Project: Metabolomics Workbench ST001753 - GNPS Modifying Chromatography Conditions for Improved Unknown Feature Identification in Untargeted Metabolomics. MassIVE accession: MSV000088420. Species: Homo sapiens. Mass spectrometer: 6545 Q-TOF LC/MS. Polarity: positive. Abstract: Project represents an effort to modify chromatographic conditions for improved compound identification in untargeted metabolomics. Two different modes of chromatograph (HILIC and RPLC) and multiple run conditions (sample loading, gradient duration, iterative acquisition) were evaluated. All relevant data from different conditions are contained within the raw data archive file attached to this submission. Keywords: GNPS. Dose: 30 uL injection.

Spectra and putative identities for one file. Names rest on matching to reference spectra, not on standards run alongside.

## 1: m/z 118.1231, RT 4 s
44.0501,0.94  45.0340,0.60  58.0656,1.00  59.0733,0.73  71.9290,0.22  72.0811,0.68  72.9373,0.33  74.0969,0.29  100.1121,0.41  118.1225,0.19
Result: C6H15NO, [M+H]+: N,N-Diethylethanolamine or an isomer (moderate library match). CCN(CC)CCO.
Assigned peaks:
  118.1225 = C6H16NO+ (precursor)
  100.1121 = C6H14N+ (H2O lost)
  74.0969 = C4H12N+ (C2H4O lost)
  72.0811 = C4H10N+ (C2H6O lost)
  58.0656 = C3H8N+ (C3H8O lost)
  45.0340 = C2H5O+ (C4H11N lost)
  44.0501 = C2H6N+ (C4H10O lost)

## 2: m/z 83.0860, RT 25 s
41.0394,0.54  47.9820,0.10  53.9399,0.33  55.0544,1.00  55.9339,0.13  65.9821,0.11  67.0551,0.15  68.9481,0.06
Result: Composition C6H11+; not identified further.
Assigned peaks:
  67.0551 = C5H7+ (CH4 lost)
  55.0544 = C4H7+ (C2H4 lost)
  41.0394 = C3H5+ (C3H6 lost)

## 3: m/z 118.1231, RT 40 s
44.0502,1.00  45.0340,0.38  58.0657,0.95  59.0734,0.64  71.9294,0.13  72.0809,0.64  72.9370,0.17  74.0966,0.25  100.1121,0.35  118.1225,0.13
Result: Level 3: C6H15NO | [M+H]+ | N,N-Diethylethanolamine or isomer | CCN(CC)CCO.
Assigned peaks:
  118.1225 = C6H16NO+ (precursor)
  100.1121 = C6H14N+ (H2O lost)
  74.0966 = C4H12N+ (C2H4O lost)
  72.0809 = C4H10N+ (C2H6O lost)
  58.0657 = C3H8N+ (C3H8O lost)
  45.0340 = C2H5O+ (C4H11N lost)
  44.0502 = C2H6N+ (C4H10O lost)

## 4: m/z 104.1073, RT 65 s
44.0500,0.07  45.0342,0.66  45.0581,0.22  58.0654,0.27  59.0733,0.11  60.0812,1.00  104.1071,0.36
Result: Level 2: Choline | C5H14NO | [M]+ | C[N+](C)(C)CCO. Compound class: Organic nitrogen compounds / Organonitrogen compounds.
Assigned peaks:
  104.1071 = C5H14NO+ (precursor)
  60.0812 = C3H10N+ protonated trimethylamine
  58.0654 = C3H8N+ dimethyliminium
  45.0342 = C2H5O+ (C3H9N lost)
  44.0500 = C2H6N+ (C3H8O lost)

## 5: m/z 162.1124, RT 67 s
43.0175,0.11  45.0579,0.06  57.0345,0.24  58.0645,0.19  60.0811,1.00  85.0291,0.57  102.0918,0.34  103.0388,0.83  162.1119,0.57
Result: Composition C7H16NO3+; not identified further. Class: Organonitrogen compounds.
Assigned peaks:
  162.1119 = C7H16NO3+ (precursor)
  103.0388 = C4H7O3+ (C3H9N lost)
  102.0918 = C5H12NO+ (C2H4O2 lost)
  85.0291 = C4H5O2+ (C3H11NO lost)
  60.0811 = C3H10N+
  58.0645 = C3H8N+
  43.0175 = C2H3O+

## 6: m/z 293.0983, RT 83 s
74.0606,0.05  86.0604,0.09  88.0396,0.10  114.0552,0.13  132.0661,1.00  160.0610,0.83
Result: Putatively EDTA (C10H16N2O8, [M+H]+): O=C(O)CN(CCN(CC(=O)O)CC(=O)O)CC(=O)O. Compound class: Organic acids and derivatives / Carboxylic acids and derivatives.
Assigned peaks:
  160.0610 = C6H10NO4+
  132.0661 = C5H10NO3+
  114.0552 = C5H8NO2+
  88.0396 = C3H6NO2+
  86.0604 = C4H8NO+
  74.0606 = C3H8NO+

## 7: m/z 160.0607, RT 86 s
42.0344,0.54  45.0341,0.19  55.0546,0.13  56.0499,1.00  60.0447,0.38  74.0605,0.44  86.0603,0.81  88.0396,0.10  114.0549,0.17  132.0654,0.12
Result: Composition C6H10NO4+; not identified further. Class: Carboxylic acids and derivatives. May be an in-source fragment of 6.
Assigned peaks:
  132.0654 = C5H10NO3+ (CO lost)
  114.0549 = C5H8NO2+ (CH2O2 lost)
  88.0396 = C3H6NO2+ (C3H4O2 lost)
  86.0603 = C4H8NO+ (C2H2O3 lost)
  74.0605 = C3H8NO+ (C3H2O3 lost)
  60.0447 = C2H6NO+
  56.0499 = C3H6N+
  55.0546 = C4H7+
  45.0341 = C2H5O+
  42.0344 = C2H4N+

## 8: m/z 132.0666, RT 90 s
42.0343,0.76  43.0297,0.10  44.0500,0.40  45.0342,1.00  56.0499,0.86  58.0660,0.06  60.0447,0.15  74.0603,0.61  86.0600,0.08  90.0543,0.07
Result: Composition C5H10NO3+; not identified further. Possibly formed in the source.
Assigned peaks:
  90.0543 = C3H8NO2+ (C2H2O lost)
  86.0600 = C4H8NO+ (CH2O2 lost)
  74.0603 = C3H8NO+ (C2H2O2 lost)
  60.0447 = C2H6NO+ (C3H4O2 lost)
  58.0660 = C3H8N+ (C2H2O3 lost)
  56.0499 = C3H6N+ (C2H4O3 lost)
  45.0342 = C2H5O+ (C3H5NO2 lost)
  44.0500 = C2H6N+ (C3H4O3 lost)
  42.0343 = C2H4N+ (C3H6O3 lost)

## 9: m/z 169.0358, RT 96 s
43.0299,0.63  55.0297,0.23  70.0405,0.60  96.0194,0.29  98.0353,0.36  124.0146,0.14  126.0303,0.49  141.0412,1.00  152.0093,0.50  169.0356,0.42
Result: Putatively Uric acid (C5H4N4O3, [M+H]+): [nH]1c(=O)[nH]c(=O)c2[nH]c(=O)[nH]c12. Compound class: Organoheterocyclic compounds > Imidazopyrimidines.
Assigned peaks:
  169.0356 = C5H5N4O3+ (precursor)
  141.0412 = C4H5N4O2+ (CO lost)
  126.0303 = C4H4N3O2+ (HNCO lost)
  124.0146 = C4H2N3O2+ (CH3NO lost)
  98.0353 = C3H4N3O+ (C2HNO2 lost)
  96.0194 = C3H2N3O+ (C2H3NO2 lost)
  55.0297 = C2H3N2+

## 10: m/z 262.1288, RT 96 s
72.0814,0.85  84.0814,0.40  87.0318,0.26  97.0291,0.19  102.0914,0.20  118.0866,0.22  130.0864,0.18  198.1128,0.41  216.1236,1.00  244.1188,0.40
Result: Composition C11H20NO6+; not identified further. Class: Carboxylic acids and derivatives.
Assigned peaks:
  244.1188 = C11H18NO5+ (H2O lost)
  216.1236 = C10H18NO4+ (CH2O2 lost)
  198.1128 = C10H16NO3+ (CH2O2 + H2O lost)
  130.0864 = C6H12NO2+
  118.0866 = C5H12NO2+
  102.0914 = C5H12NO+
  97.0291 = C5H5O2+
  84.0814 = C5H10N+
  72.0814 = C4H10N+

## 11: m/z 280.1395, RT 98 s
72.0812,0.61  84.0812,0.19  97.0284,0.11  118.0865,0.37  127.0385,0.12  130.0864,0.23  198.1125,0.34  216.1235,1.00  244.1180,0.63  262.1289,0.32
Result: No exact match. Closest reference: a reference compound, CC(C)(C)C(N)C(=O)OCC(=O)C(O)C(O)C(O)CO ([M+H]+ 294.1547), shifted by -14.0157 (-CH2). Likely C11H21NO7, observed as [M+H]+. Reads as one CH2 fewer (demethylated form or lower homolog). The link is tentative.
Assigned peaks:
  262.1289 = C11H20NO6+ (H2O lost)
  244.1180 = C11H18NO5+ (2 H2O lost)
  216.1235 = C10H18NO4+ (CH2O2 + H2O lost)
  198.1125 = C10H16NO3+ (CH6O4 lost)
  130.0864 = C6H12NO2+
  118.0865 = C5H12NO2+
  97.0284 = C5H5O2+
  84.0812 = C5H10N+
  72.0812 = C4H10N+

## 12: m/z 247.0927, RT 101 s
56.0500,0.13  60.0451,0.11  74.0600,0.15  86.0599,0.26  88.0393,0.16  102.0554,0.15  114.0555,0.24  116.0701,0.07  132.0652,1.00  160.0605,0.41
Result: Composition C9H15N2O6+; not identified further. Class: Carboxylic acids and derivatives.
Chance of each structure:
  O=C(O)CN(CO)CCN(CC(=O)O)CC(=O)O as [M+H-H2O]+, p=17%
  C=[N+](CCN(CC(=O)O)CC(=O)O)CC(=O)O as [M]+, p=6%
  something else, p=77%
Assigned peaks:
  160.0605 = C6H10NO4+ (C3H5NO2 lost)
  132.0652 = C5H10NO3+
  116.0701 = C5H10NO2+
  114.0555 = C5H8NO2+
  102.0554 = C4H8NO2+
  88.0393 = C3H6NO2+
  86.0599 = C4H8NO+
  74.0600 = C3H8NO+
  60.0451 = C2H6NO+
  56.0500 = C3H6N+

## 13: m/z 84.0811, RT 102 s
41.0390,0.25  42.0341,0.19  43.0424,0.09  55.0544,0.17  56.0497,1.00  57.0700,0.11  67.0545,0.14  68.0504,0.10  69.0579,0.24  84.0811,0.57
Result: Composition C5H10N+; not identified further. Possibly an in-source product of 11.
Assigned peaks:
  84.0811 = C5H10N+ (precursor)
  67.0545 = C5H7+ (NH3 lost)
  57.0700 = C4H9+ (HCN lost)
  56.0497 = C3H6N+ (C2H4 lost)
  55.0544 = C4H7+ (CH3N lost)
  42.0341 = C2H4N+ (C3H6 lost)
  41.0390 = C3H5+ (C2H5N lost)

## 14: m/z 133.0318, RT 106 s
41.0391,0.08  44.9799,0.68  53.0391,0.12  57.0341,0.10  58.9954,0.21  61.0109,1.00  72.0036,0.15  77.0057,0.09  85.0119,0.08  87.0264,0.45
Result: Ion C5H9O2S+, likely [M+H]+ of C5H8O2S; structure open.
Chance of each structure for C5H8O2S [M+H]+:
  3-methylsulfanyloxolan-2-one, CSC1CCOC1=O, p=23%
  something else, p=77%
Assigned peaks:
  87.0264 = C4H7S+ (CH2O2 lost)
  77.0057 = C2H5OS+ (C3H4O lost)
  61.0109 = C2H5S+ (C3H4O2 lost)
  58.9954 = C2H3S+ (C3H6O2 lost)
  57.0341 = C3H5O+ (C2H4OS lost)
  53.0391 = C4H5+ (CH4O2S lost)
  44.9799 = CHS+ (C4H8O2 lost)
  41.0391 = C3H5+ (C2H4O2S lost)

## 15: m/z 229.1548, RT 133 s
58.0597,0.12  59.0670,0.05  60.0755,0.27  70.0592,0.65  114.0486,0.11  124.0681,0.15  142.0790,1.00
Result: Unknown.

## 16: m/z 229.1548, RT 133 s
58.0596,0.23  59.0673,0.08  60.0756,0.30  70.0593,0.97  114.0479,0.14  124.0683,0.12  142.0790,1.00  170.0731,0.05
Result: No annotation.

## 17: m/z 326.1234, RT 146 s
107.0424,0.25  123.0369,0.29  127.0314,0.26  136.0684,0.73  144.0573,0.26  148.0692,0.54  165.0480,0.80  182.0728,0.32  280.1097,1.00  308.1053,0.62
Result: No annotation.

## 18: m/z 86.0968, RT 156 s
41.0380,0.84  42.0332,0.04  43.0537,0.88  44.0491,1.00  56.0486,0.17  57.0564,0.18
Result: Composition C5H12N+; not identified further. Possibly formed in the source.
Assigned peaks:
  56.0486 = C3H6N+ (C2H6 lost)
  44.0491 = C2H6N+ (C3H6 lost)
  43.0537 = C3H7+ (C2H5N lost)
  42.0332 = C2H4N+ (C3H8 lost)
  41.0380 = C3H5+ (C2H7N lost)

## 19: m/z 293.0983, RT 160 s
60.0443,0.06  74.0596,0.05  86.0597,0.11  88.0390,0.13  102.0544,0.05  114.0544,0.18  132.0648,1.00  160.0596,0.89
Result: [M+H]+, C10H16N2O8, O=C(O)CN(CCN(CC(=O)O)CC(=O)O)CC(=O)O, EDTA [level 2]. Belongs to Organic acids and derivatives > Carboxylic acids and derivatives.
Assigned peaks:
  160.0596 = C6H10NO4+
  132.0648 = C5H10NO3+
  114.0544 = C5H8NO2+
  102.0544 = C4H8NO2+
  88.0390 = C3H6NO2+
  86.0597 = C4H8NO+
  74.0596 = C3H8NO+
  60.0443 = C2H6NO+

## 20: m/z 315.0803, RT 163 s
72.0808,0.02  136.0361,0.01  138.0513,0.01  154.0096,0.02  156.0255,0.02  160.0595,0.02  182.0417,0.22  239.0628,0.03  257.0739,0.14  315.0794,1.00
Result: C10H16N2O8, [M+Na]+: EDTA or an isomer (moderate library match). C(=O)(O)CN(CCN(CC(=O)O)CC(=O)O)CC(=O)O.
Assigned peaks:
  315.0794 = C10H16N2NaO8+ (precursor)
  257.0739 = C8H14N2NaO6+ (C2H2O2 lost)
  239.0628 = C8H12N2NaO5+ (C2H4O3 lost)
  182.0417 = C6H9NNaO4+
  72.0808 = C4H10N+

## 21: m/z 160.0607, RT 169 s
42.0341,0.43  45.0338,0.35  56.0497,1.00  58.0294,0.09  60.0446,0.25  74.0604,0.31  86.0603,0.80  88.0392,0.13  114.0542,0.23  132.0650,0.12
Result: Composition C6H10NO4+; not identified further.
Assigned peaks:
  132.0650 = C5H10NO3+ (CO lost)
  114.0542 = C5H8NO2+ (CH2O2 lost)
  88.0392 = C3H6NO2+ (C3H4O2 lost)
  86.0603 = C4H8NO+ (C2H2O3 lost)
  74.0604 = C3H8NO+ (C3H2O3 lost)
  60.0446 = C2H6NO+
  58.0294 = C2H4NO+
  56.0497 = C3H6N+
  45.0338 = C2H5O+
  42.0341 = C2H4N+

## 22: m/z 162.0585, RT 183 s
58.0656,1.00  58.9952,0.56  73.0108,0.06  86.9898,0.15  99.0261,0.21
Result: Ion C6H12NO2S+, likely [M+H]+ of C6H11NO2S; structure open. Class: Carboxylic acids and derivatives.
Chance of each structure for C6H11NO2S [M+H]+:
  CC1(C)NC(C(=O)O)CS1, p=29%
  2-ethyl-1,3-thiazolidine-4-carboxylic acid, CCC1NC(C(=O)O)CS1, p=24%
  6-methylthiomorpholine-3-carboxylic acid, CC1CNC(C(=O)O)CS1, p=4%
  something else, p=43%
Assigned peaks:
  99.0261 = C5H7S+ (CH5NO2 lost)
  86.9898 = C3H3OS+ (C3H9NO lost)
  73.0108 = C3H5S+ (C3H7NO2 lost)
  58.9952 = C2H3S+
  58.0656 = C3H8N+

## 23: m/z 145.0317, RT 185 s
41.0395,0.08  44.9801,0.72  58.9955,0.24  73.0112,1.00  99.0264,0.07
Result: Composition C6H9O2S+; not identified further.
Chance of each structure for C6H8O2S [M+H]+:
  3-prop-2-enylsulfanylprop-2-enoic acid, C=CCSC=CC(=O)O, p=14%
  2-[(Z)-prop-1-enyl]sulfanylprop-2-enoic acid, C=C(SC=CC)C(=O)O, p=3%
  something else, p=83%
Assigned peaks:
  99.0264 = C5H7S+ (CH2O2 lost)
  73.0112 = C3H5S+ (C3H4O2 lost)
  58.9955 = C2H3S+ (C4H6O2 lost)
  44.9801 = CHS+
  41.0395 = C3H5+

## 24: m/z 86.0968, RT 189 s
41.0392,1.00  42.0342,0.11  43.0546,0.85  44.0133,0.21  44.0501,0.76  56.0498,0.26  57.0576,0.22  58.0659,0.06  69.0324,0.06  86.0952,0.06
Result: Composition C5H12N+; not identified further.
Assigned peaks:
  58.0659 = C3H8N+ (C2H4 lost)
  56.0498 = C3H6N+ (C2H6 lost)
  44.0501 = C2H6N+ (C3H6 lost)
  43.0546 = C3H7+ (C2H5N lost)
  42.0342 = C2H4N+ (C3H8 lost)
  41.0392 = C3H5+ (C2H7N lost)

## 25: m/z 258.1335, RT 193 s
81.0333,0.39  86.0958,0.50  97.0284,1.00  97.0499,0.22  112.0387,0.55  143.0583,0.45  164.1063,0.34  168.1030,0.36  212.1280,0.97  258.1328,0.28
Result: Composition C12H20NO5+; not identified further. Class: Carboxylic acids and derivatives.
Assigned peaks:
  258.1328 = C12H20NO5+ (precursor)
  212.1280 = C11H18NO3+ (CH2O2 lost)
  164.1063 = C10H14NO+ (C2H6O4 lost)
  112.0387 = C5H6NO2+
  97.0284 = C5H5O2+
  86.0958 = C5H12N+
  81.0333 = C5H5O+

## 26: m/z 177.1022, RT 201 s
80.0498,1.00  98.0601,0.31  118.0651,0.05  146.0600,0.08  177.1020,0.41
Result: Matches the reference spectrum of cotinine. Formula C10H12N2O, ion [M+H]+, structure CN1C(=O)CCC1c1cccnc1.
Assigned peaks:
  177.1020 = C10H13N2O+ (precursor)
  146.0600 = C9H8NO+ (CH5N lost)
  118.0651 = C8H8N+ (C2H5NO lost)
  98.0601 = C5H8NO+ (C5H5N lost)
  80.0498 = C5H6N+ (C5H7NO lost)

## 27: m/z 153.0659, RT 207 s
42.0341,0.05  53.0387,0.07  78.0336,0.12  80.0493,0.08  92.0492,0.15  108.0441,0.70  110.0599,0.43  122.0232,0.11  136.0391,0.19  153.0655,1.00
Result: [M+H]+ of N1-Methyl-2-pyridone-5-carboxamide (C7H8N2O2); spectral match. Cn1cc(C(=N)O)ccc1=O. (Organoheterocyclic compounds / Pyridines and derivatives).
Assigned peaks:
  153.0655 = C7H9N2O2+ (precursor)
  136.0391 = C7H6NO2+ (NH3 lost)
  122.0232 = C6H4NO2+ (CH5N lost)
  110.0599 = C6H8NO+ (HNCO lost)
  108.0441 = C6H6NO+ (CH3NO lost)
  92.0492 = C6H6N+ (CH3NO2 lost)
  80.0493 = C5H6N+ (C2H3NO2 lost)
  78.0336 = C5H4N+ (C2H5NO2 lost)
  53.0387 = C4H5+
  42.0341 = C2H4N+

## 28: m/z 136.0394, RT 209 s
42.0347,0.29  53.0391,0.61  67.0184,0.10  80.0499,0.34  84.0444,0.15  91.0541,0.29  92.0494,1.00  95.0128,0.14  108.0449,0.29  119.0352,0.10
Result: Composition C7H6NO2+; not identified further. Class: Pyridines and derivatives.
Assigned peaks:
  108.0449 = C6H6NO+ (CO lost)
  95.0128 = C5H3O2+ (C2H3N lost)
  92.0494 = C6H6N+ (CO2 lost)
  80.0499 = C5H6N+ (C2O2 lost)
  67.0184 = C4H3O+ (C3H3NO lost)
  53.0391 = C4H5+ (C3HNO2 lost)

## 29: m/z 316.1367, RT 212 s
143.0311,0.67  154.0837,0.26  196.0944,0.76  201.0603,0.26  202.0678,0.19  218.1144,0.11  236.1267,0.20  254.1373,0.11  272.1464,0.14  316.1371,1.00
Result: Ion C12H23NNaO7+, likely [M+Na]+ of C12H23NO7; structure open.
Chance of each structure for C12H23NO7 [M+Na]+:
  CC(C)CC(NC(C=O)C(O)C(O)C(O)CO)C(=O)O, p=9%
  CCC(C)C(NC(C=O)C(O)C(O)C(O)CO)C(=O)O (in silico), p=8%
  something else, p=83%
Assigned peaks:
  316.1371 = C12H23NNaO7+ (precursor)
  272.1464 = C11H23NNaO5+ (CO2 lost)
  254.1373 = C11H21NNaO4+ (CH2O3 lost)
  236.1267 = C11H19NNaO3+ (CH4O4 lost)
  202.0678 = C6H13NNaO5+
  196.0944 = C8H15NNaO3+
  154.0837 = C6H13NNaO2+
  143.0311 = C4H8NaO4+

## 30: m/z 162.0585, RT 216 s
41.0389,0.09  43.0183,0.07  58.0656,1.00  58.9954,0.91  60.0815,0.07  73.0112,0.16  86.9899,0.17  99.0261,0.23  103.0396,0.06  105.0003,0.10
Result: Ion C6H12NO2S+, likely [M+H]+ of C6H11NO2S; structure open. Class: Carboxylic acids and derivatives.
Chance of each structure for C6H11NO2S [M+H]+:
  CC1(C)NC(C(=O)O)CS1, p=29%
  2-ethyl-1,3-thiazolidine-4-carboxylic acid, CCC1NC(C(=O)O)CS1, p=24%
  6-methylthiomorpholine-3-carboxylic acid, CC1CNC(C(=O)O)CS1, p=4%
  something else, p=43%
Assigned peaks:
  105.0003 = C3H5O2S+ (C3H7N lost)
  99.0261 = C5H7S+ (CH5NO2 lost)
  86.9899 = C3H3OS+ (C3H9NO lost)
  73.0112 = C3H5S+ (C3H7NO2 lost)
  60.0815 = C3H10N+
  58.9954 = C2H3S+
  58.0656 = C3H8N+
  43.0183 = C2H3O+
  41.0389 = C3H5+

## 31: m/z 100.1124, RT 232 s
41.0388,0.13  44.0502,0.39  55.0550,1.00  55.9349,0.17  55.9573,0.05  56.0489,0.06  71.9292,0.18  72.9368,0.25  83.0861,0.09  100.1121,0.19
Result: Ion C6H14N+, likely [M+H]+ of C6H13N; structure open.
Chance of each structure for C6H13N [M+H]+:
  CC1CCCCN1, p=23%
  4-Methylpiperidine, CC1CCNCC1, p=6%
  Hexamethyleneimine, C1CCCNCC1, p=5%
  Cyclohexylamine, NC1CCCCC1, p=5%
  something else, p=61%
Assigned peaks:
  100.1121 = C6H14N+ (precursor)
  83.0861 = C6H11+ (NH3 lost)
  56.0489 = C3H6N+ (C3H8 lost)
  55.0550 = C4H7+ (C2H7N lost)
  44.0502 = C2H6N+ (C4H8 lost)
  41.0388 = C3H5+ (C3H9N lost)

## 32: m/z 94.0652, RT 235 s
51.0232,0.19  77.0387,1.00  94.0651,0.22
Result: Composition C6H8N+; not identified further. Class: Benzene and substituted derivatives. Possibly formed in the source.
Assigned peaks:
  94.0651 = C6H8N+ (precursor)
  77.0387 = C6H5+ (NH3 lost)
  51.0232 = C4H3+ (C2H5N lost)

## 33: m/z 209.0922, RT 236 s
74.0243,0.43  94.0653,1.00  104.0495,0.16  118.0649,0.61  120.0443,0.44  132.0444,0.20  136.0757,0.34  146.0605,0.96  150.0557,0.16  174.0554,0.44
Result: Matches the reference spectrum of Kynurenine. Formula C10H12N2O3, ion [M+H]+, structure Nc1ccccc1C(=O)CC(N)C(=O)O.
Assigned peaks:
  174.0554 = C10H8NO2+ (H2O + NH3 lost)
  150.0557 = C8H8NO2+ (C2H5NO lost)
  146.0605 = C9H8NO+ (CH5NO2 lost)
  136.0757 = C8H10NO+ (C2H3NO2 lost)
  132.0444 = C8H6NO+ (C2H7NO2 lost)
  120.0443 = C7H6NO+ (C3H7NO2 lost)
  118.0649 = C8H8N+ (C2H5NO3 lost)
  104.0495 = C7H6N+
  94.0653 = C6H8N+
  74.0243 = C2H4NO2+

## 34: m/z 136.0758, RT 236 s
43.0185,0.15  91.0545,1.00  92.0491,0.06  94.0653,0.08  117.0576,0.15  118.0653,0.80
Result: Composition C8H10NO+; not identified further. Possibly formed in the source. Possibly an in-source product of 33.
Assigned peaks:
  118.0653 = C8H8N+ (H2O lost)
  117.0576 = C8H7N+•
  94.0653 = C6H8N+ (C2H2O lost)
  92.0491 = C6H6N+ (C2H4O lost)
  91.0545 = C7H7+ (CH3NO lost)
  43.0185 = C2H3O+ (C6H7N lost)

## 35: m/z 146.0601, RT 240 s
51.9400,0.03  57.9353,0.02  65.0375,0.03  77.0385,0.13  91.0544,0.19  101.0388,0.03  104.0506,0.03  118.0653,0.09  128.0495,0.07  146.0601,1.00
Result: Composition C9H8NO+; not identified further. Possibly formed in the source.
Assigned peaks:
  146.0601 = C9H8NO+ (precursor)
  128.0495 = C9H6N+ (H2O lost)
  118.0653 = C8H8N+ (CO lost)
  101.0388 = C8H5+ (CH3NO lost)
  91.0544 = C7H7+ (C2HNO lost)
  77.0385 = C6H5+ (C3H3NO lost)

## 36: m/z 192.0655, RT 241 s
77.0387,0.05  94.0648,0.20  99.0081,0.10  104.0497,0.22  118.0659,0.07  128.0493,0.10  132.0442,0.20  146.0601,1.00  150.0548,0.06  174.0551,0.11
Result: Ion C10H10NO3+, likely [M+H]+ of C10H9NO3; structure open.
Assigned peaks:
  174.0551 = C10H8NO2+ (H2O lost)
  150.0548 = C8H8NO2+ (C2H2O lost)
  146.0601 = C9H8NO+ (CH2O2 lost)
  132.0442 = C8H6NO+ (C2H4O2 lost)
  128.0493 = C9H6N+ (CH2O2 + H2O lost)
  118.0659 = C8H8N+ (C2H2O3 lost)
  104.0497 = C7H6N+ (C3H4O3 lost)
  99.0081 = C4H3O3+ (C6H7N lost)
  94.0648 = C6H8N+ (C4H2O3 lost)
  77.0387 = C6H5+

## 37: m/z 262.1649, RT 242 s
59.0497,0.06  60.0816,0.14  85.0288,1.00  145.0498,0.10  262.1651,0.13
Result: Level 3: CAR 5:0;O | C12H23NO5 | [M+H]+.
Assigned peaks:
  262.1651 = C12H24NO5+ (precursor)
  145.0498 = C6H9O4+
  85.0288 = C4H5O2+
  60.0816 = C3H10N+
  59.0497 = C3H7O+

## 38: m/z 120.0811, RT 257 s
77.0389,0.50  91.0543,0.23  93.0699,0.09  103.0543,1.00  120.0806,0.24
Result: Composition C8H10N+; not identified further.
Assigned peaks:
  120.0806 = C8H10N+ (precursor)
  103.0543 = C8H7+ (NH3 lost)
  93.0699 = C7H9+ (HCN lost)
  91.0543 = C7H7+ (CH3N lost)
  77.0389 = C6H5+ (C2H5N lost)
